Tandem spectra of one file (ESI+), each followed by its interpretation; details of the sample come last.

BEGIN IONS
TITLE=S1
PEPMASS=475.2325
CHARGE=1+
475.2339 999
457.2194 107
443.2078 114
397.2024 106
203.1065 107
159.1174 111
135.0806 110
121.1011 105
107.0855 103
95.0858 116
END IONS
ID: Ion formula C26H35O8+; adduct and structure open. Confidence 0.99. Retention 9.6 min.
Annotated peaks: 475.2339 = C26H35O8+ precursor | 443.2078 = C25H31O7+ loss of CH4O | 397.2024 = C24H29O5+ loss of C2H6O3 | 203.1065 = C13H15O2+ | 159.1174 = C12H15+ | 135.0806 = C9H11O+ | 121.1011 = C9H13+ | 107.0855 = C8H11+ | 95.0858 = C7H11+
Chance of each structure for C26H34O8 [M+H]+: Terreustoxin E, C=C1CC2C3(C)CCC(=O)C(C)(C)C3C(=O)C(O)C2(C)C2(C(=O)OC)C(=O)C(C)OC(=O)C12C 19% | Terretonin D, C=C1CC2C3(C)CCC(=O)C(C)(C)C3C(=O)C(O)C2(C)C2C(=O)OC(C)(C(=O)OC)C(=O)C12C 15% | Picrasin A, COC1=CC(C)C2CC3OC(=O)CC4C(C)(C(=O)C5COC(=O)C5)CC(O)C(C2(C)C1=O)C34C 5% | something else 61%

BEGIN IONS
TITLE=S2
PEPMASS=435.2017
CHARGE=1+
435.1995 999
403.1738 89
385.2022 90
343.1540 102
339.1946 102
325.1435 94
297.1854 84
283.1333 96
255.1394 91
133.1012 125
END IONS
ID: Ion formula C23H31O8+; adduct and structure open. Confidence 0.98. Retention 9.6 min.
Annotated peaks: 435.1995 = C23H31O8+ precursor | 343.1540 = C20H23O5+ loss of C3H8O3 | 325.1435 = C20H21O4+ | 297.1854 = C20H25O2+ | 283.1333 = C18H19O3+ | 133.1012 = C10H13+
Chance of each structure for C23H30O8 [M+H]+: COC(=O)C1=CCCC2C13CCC(C)C21CC(C2=CC(=O)OC2OC)OC1OC3OC 4% | C=C(C)C1CC(C(=O)OC)(C(=O)OC)C2CC3C(C(=C)CC3(C(=O)OC)C(=O)OC)C12 4% | CC=CC(=O)C1CC2(C)C(CCC3(C)C(C(=O)OC)CC(OC(C)=O)C(=O)C32)C(=O)O1 3% | something else 89%

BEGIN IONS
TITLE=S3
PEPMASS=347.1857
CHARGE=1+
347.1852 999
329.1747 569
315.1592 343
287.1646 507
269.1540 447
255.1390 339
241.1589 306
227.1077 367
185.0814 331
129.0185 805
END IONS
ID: Ion formula C20H27O5+; adduct and structure open. Confidence 0.99. Retention 9.6 min.
Annotated peaks: 347.1852 = C20H27O5+ precursor | 329.1747 = C20H25O4+ loss of H2O | 315.1592 = C19H23O4+ loss of CH4O | 287.1646 = C18H23O3+ loss of C2H4O2 | 269.1540 = C18H21O2+ loss of C2H6O3 | 255.1390 = C17H19O2+ loss of C3H8O3 | 241.1589 = C17H21O+ | 227.1077 = C15H15O2+ | 185.0814 = C9H13O4+ | 129.0185 = C5H5O4+

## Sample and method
Source given for the study: environmental samples
Acquired on: Q Exactive
Study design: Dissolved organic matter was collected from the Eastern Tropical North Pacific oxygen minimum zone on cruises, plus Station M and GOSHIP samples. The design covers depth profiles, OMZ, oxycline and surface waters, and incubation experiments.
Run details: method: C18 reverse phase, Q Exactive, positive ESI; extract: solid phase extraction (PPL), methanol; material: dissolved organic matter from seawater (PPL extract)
Data set: Lab ETNP 2017 and 2018
Keywords: DOM, marine metabolomes
